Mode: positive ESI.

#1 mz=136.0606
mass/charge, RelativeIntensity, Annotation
119.034, 100.00, C5H3N4+ loss of NH3
136.061, 60.84, C5H6N5+ precursor
92.024, 18.73, C4H2N3+ loss of CH4N2
120.037, 8.05, 
109.050, 7.75, C4H5N4+ loss of HCN
94.039, 6.52, C4H4N3+ loss of CH2N2
79.053, 4.64, 
-> Composition C5H6N5+; not identified further. Class: Imidazopyrimidines. Retention time: 0.3 min.

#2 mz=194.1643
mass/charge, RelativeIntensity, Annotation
126.113, 100.00, 
111.090, 69.14, C6H11N2+ loss of C5H9N
125.107, 58.64, C7H13N2+ loss of C4H7N
127.115, 9.03, 
194.164, 8.24, C11H20N3+ precursor
94.063, 5.25, 
150.964, 4.39, 
168.917, 4.15, 
108.077, 4.09, 
149.059, 4.03, 
-> Composition C11H20N3+; not identified further. Retention time: 1.3 min.

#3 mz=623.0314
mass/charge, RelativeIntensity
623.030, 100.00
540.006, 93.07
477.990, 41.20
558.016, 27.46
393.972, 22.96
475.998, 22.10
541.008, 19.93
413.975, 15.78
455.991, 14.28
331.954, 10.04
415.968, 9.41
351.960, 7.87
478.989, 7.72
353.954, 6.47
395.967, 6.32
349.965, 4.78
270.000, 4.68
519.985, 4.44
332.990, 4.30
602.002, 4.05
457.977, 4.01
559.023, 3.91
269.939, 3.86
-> Unknown. Retention time: 1.5 min.

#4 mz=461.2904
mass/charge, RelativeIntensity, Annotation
301.179, 100.00, C19H25O3+
265.158, 35.16, 
283.165, 22.16, C19H23O2+
149.095, 21.12, C10H13O+
302.185, 17.53, 
443.278, 15.62, C27H39O5+ loss of H2O
85.064, 11.12, C5H9O+
303.192, 10.24, C19H27O3+
95.047, 8.81, 
113.058, 8.73, C6H9O2+
266.162, 7.64, 
255.174, 7.23, C18H23O+
385.233, 7.02, C24H33O4+ loss of C3H8O2
237.160, 6.57, C18H21+
145.101, 6.35, C11H13+
123.080, 6.24, C8H11O+
137.056, 6.22, 
284.171, 5.98, 
285.183, 5.76, C19H25O2+
191.108, 5.57, 
313.215, 5.20, C21H29O2+
247.147, 5.17, C19H19+
173.093, 5.06, 
131.086, 4.88, C10H11+
147.079, 4.58, C10H11O+
386.239, 4.39, 
161.099, 4.26, 
331.230, 3.88, 
-> Composition C27H41O6+; not identified further. Retention time: 3.6 min.

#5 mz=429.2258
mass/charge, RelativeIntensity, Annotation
163.039, 100.00, C9H7O3+
429.230, 23.85, 
187.146, 22.49, C14H19+
145.099, 14.10, C11H13+
164.041, 13.54, 
369.199, 12.65, 
169.084, 11.77, C9H13O3+
111.083, 10.72, 
137.057, 10.72, 
123.078, 10.31, 
159.114, 8.78, 
121.061, 8.62, 
188.152, 7.90, 
119.082, 7.73, 
137.094, 7.42, C9H13O+
113.060, 7.25, C6H9O2+
197.079, 7.25, C10H13O4+
135.017, 5.96, 
121.104, 5.80, 
164.080, 5.80, 
95.085, 5.72, C7H11+
175.107, 5.72, 
307.152, 5.72, C17H23O5+
133.094, 5.64, 
351.205, 5.64, 
370.204, 5.64, 
189.164, 5.48, C14H21+
-> Composition C25H33O6+; not identified further. Retention time: 4.3 min.

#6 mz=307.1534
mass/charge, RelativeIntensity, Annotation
289.143, 100.00, C17H21O4+ loss of H2O
175.038, 36.08, C10H7O3+
271.133, 19.34, C17H19O3+ loss of 2 H2O
187.037, 17.33, 
290.146, 13.33, 
191.032, 9.49, C10H7O4+
201.054, 8.84, 
189.054, 8.44, C11H9O3+
307.153, 7.24, C17H23O5+ precursor
176.043, 4.62, 
261.149, 4.14, C16H21O3+ loss of CH2O2
272.134, 3.93, 
163.038, 3.86, 
173.022, 3.84, 
215.070, 3.56, 
205.048, 3.24, 
188.043, 2.53, 
203.068, 2.30, 
193.050, 2.14, 
174.029, 2.09, 
131.048, 2.01, 
-> C17H23O5+; most likely C17H22O5 as [M+H]+. No structure assigned. Retention time: 4.5 min.

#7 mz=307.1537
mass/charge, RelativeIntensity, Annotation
289.143, 100.00, C17H21O4+ loss of H2O
175.038, 46.22, C10H7O3+
187.038, 23.38, 
271.132, 18.25, C17H19O3+ loss of 2 H2O
290.146, 16.97, 
189.054, 13.88, C11H9O3+
201.054, 12.37, 
191.032, 11.11, C10H7O4+
307.154, 8.31, C17H23O5+ precursor
261.148, 6.65, C16H21O3+ loss of CH2O2
176.042, 5.43, 
173.022, 5.11, 
163.038, 4.86, C9H7O3+
188.042, 4.19, 
272.135, 3.82, 
205.049, 3.75, 
174.029, 3.31, 
215.069, 3.19, 
291.150, 3.06, 
203.069, 2.84, 
193.049, 2.49, 
187.074, 2.14, 
177.048, 2.00, 
-> C17H23O5+; most likely C17H22O5 as [M+H]+. No structure assigned. Retention time: 4.6 min.

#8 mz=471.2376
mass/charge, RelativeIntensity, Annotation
163.038, 100.00, C9H7O3+
187.147, 29.10, C14H19+
471.237, 17.55, C27H35O7+ precursor
130.065, 13.11, 
351.194, 13.10, C23H27O3+
369.204, 12.21, C23H29O4+
189.162, 10.33, C14H21+
164.041, 9.47, 
352.196, 8.11, 
145.100, 6.05, C11H13+
165.049, 3.80, 
231.100, 3.53, 
205.157, 3.42, 
281.134, 3.36, 
123.078, 3.19, 
209.082, 3.10, 
131.066, 3.08, 
151.035, 3.06, 
119.084, 3.02, 
370.208, 2.97, 
188.149, 2.89, 
135.041, 2.83, 
121.061, 2.61, 
145.026, 2.51, 
109.063, 2.40, 
123.043, 2.38, 
267.117, 2.29, 
316.345, 2.13, 
-> Composition C27H35O7+; not identified further. Class: Benzofurans. Retention time: 4.6 min.

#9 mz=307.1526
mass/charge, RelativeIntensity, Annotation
289.143, 100.00, C17H21O4+ loss of H2O
175.039, 57.91, C10H7O3+
271.132, 25.24, C17H19O3+ loss of 2 H2O
189.051, 20.36, 
187.036, 20.17, 
307.150, 17.07, C17H23O5+ precursor
290.147, 16.41, 
261.148, 13.71, C16H21O3+ loss of CH2O2
201.052, 11.53, 
191.033, 11.12, C10H7O4+
137.096, 8.12, C9H13O+
123.077, 7.92, 
305.138, 6.20, 
131.050, 5.69, C9H7O+
163.036, 5.33, 
215.068, 5.08, 
97.063, 4.47, C6H9O+
176.039, 4.37, 
111.077, 4.27, 
249.107, 4.17, 
135.082, 4.01, 
119.048, 3.81, 
205.046, 3.81, 
207.099, 3.71, 
149.024, 3.56, 
217.122, 3.45, 
-> C17H23O5+; most likely C17H22O5 as [M+H]+. No structure assigned. Retention time: 4.7 min.

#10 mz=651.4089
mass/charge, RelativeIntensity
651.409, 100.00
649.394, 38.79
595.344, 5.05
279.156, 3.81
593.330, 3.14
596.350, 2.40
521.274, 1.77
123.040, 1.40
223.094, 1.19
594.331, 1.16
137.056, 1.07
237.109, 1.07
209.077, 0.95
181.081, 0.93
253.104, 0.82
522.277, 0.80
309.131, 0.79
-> No annotation. Retention time: 6.7 min.

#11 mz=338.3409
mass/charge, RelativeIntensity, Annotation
338.340, 100.00, C22H44NO+ precursor
135.115, 94.38, C10H15+
256.261, 69.09, C16H34NO+ loss of C6H10
303.304, 65.48, C22H39+ loss of H2O + NH3
149.131, 65.28, C11H17+
83.085, 62.26, C6H11+
121.099, 60.25, C9H13+
109.099, 58.20, C8H13+
97.100, 51.27, C7H13+
321.316, 48.93, 
107.084, 46.90, C8H11+
209.076, 46.53, 
128.106, 43.99, C7H14NO+
139.111, 43.46, C9H15O+
95.084, 42.90, C7H11+
114.089, 41.16, C6H12NO+
142.121, 37.11, C8H16NO+
93.069, 37.04, C7H9+
111.079, 36.74, C7H11O+
111.115, 36.74, C8H15+
125.094, 32.54, 
97.065, 32.06, C6H9O+
100.075, 28.37, C5H10NO+
69.068, 27.03, C5H9+
81.069, 24.06, C6H9+
296.328, 23.94, C20H42N+ loss of C2H2O
183.060, 23.14, 
163.144, 23.01, 
-> Composition C22H44NO+; not identified further. Class: Fatty Acyls. Retention time: 6.8 min.

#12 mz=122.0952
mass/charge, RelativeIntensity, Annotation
122.095, 100.00, C8H12N+ precursor
106.064, 36.33, C7H8N+ loss of CH4
107.071, 13.44, 
79.053, 9.21, C6H7+ loss of C2H5N
120.079, 7.89, 
105.041, 4.57, 
80.049, 2.76, C5H6N+ loss of C3H6
92.049, 2.14, C6H6N+ loss of C2H6
77.037, 2.01, C6H5+ loss of C2H7N
-> C8H12N+; most likely C8H11N as [M+H]+. No structure assigned. Class: Pyridines and derivatives. Retention time: 7.0 min.
Chance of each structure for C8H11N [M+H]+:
  2,4,6-Trimethylpyridine, Cc1cc(C)nc(C)c1 (0.38)
  2,3,6-trimethylpyridine, Cc1ccc(C)c(C)n1 (0.04)
  not listed (0.58)

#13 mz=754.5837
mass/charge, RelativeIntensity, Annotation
276.268, 100.00, C19H34N+
280.263, 50.63, C18H34NO+
538.498, 36.47, 
556.509, 34.81, C37H66NO2+
376.320, 22.85, C24H42NO2+
574.520, 19.31, 
277.271, 19.01, 
259.241, 18.82, C19H31+
294.279, 17.57, C19H36NO+
526.498, 16.70, C36H64NO+
557.511, 16.70, 
510.504, 14.64, 
539.502, 14.49, 
394.333, 14.16, 
736.574, 12.55, 
558.522, 12.30, C37H68NO2+
575.522, 10.81, C34H71O6+
281.266, 10.61, 
527.503, 6.30, 
377.325, 5.81, 
737.577, 5.52, 
540.505, 5.36, 
263.235, 5.31, C18H31O+
511.504, 4.81, C33H67O3+
295.282, 4.72, 
336.289, 4.72, C21H38NO2+
346.312, 4.69, 
123.039, 4.21, 
-> C43H80NO9+; most likely C43H79NO9 as [M+H]+. No structure assigned. Retention time: 7.4 min.

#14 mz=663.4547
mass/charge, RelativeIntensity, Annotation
495.266, 100.00, C30H40O4P+
551.328, 64.70, C34H48O4P+
439.203, 40.28, C26H32O4P+
663.455, 36.13, C42H64O4P+ precursor
607.392, 30.93, C38H56O4P+ loss of C4H8
496.270, 26.25, 
552.334, 25.56, 
123.040, 22.30, 
255.119, 14.28, 
209.080, 14.05, 
197.076, 13.84, 
608.395, 13.73, 
440.203, 13.18, 
195.097, 12.02, 
137.055, 9.66, 
223.092, 9.66, 
323.147, 8.67, 
329.155, 8.63, 
383.136, 8.01, C22H24O4P+
251.124, 7.57, 
181.080, 7.47, 
497.278, 6.78, C30H42O4P+
295.150, 6.03, 
279.120, 5.93, 
165.052, 5.48, 
357.152, 5.48, 
293.173, 5.41, 
281.101, 5.31, 
-> [M+H]+ of C42H63O4P. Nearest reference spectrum Tris(2,4-di-tert-butylphenyl)phosphate, CC(C)(C)c1ccc(OP(=O)(Oc2ccc(C(C)(C)C)cc2C(C)(C)C)Oc2ccc(C(C)(C)C)cc2C(C)(C)C)c(C(C)(C)C)c1; the fit is partial, so an isomer is as likely. Class: Organic phosphoric acids and derivatives. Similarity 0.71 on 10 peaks. Retention time: 8.7 min.

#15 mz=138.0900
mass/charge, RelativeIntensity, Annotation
138.091, 100.00, C8H12NO+ precursor
121.088, 51.07, 
94.064, 26.32, C6H8N+ loss of C2H4O
93.069, 11.46, C7H9+ loss of CH3NO
108.081, 11.35, C7H10N+ loss of CH2O
136.109, 10.53, 
120.080, 10.26, C8H10N+ loss of H2O
122.093, 9.17, 
106.063, 8.14, 
123.066, 6.73, 
110.094, 6.13, 
105.043, 6.03, 
136.076, 5.92, 
122.056, 5.81, 
96.079, 5.76, C6H10N+ loss of C2H2O
95.070, 5.43, 
107.073, 4.34, 
80.049, 4.18, C5H6N+ loss of C3H6O
109.082, 4.13, 
-> C8H12NO+; most likely C8H11NO as [M+H]+. No structure assigned. Retention time: 9.1 min.

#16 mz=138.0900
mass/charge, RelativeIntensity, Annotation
138.090, 100.00, C8H12NO+ precursor
121.087, 41.87, 
94.065, 19.59, C6H8N+ loss of C2H4O
108.081, 13.76, C7H10N+ loss of CH2O
95.071, 11.35, 
123.067, 8.65, 
122.091, 8.58, 
120.079, 7.09, C8H10N+ loss of H2O
122.060, 6.71, C7H8NO+ loss of CH4
96.077, 4.47, 
110.097, 4.47, 
136.108, 4.06, 
105.057, 3.81, 
136.074, 3.56, 
106.061, 2.98, 
-> C8H12NO+; most likely C8H11NO as [M+H]+. No structure assigned. Retention time: 9.1 min.

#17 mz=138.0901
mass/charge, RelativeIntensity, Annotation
138.090, 100.00, C8H12NO+ precursor
94.064, 20.68, C6H8N+ loss of C2H4O
121.087, 19.19, 
95.071, 16.94, 
108.079, 11.07, C7H10N+ loss of CH2O
120.079, 8.53, C8H10N+ loss of H2O
136.109, 7.57, 
96.077, 5.55, 
123.068, 4.83, 
106.064, 4.63, C7H8N+ loss of CH4O
77.037, 3.78, C6H5+ loss of C2H7NO
105.044, 3.46, 
122.093, 3.46, 
79.053, 3.14, C6H7+ loss of C2H5NO
80.049, 2.82, C5H6N+ loss of C3H6O
-> C8H12NO+; most likely C8H11NO as [M+H]+. No structure assigned. Retention time: 9.2 min.

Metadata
Mass spectrometer: impact HD
Study design: Fungal isolates from a culture collection were grown on a Cheerios-based medium and profiled by LC-MS/MS for molecular networking. The runs include many fungal isolates, medium-only Cheerios controls, blanks and pooled QC.
Run details: run type: blank; method: LC-MS/MS, Bruker impact HD
Title: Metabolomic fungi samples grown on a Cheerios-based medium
Keywords: Metabolomic, fungi, Microbes, Cheerios
MassIVE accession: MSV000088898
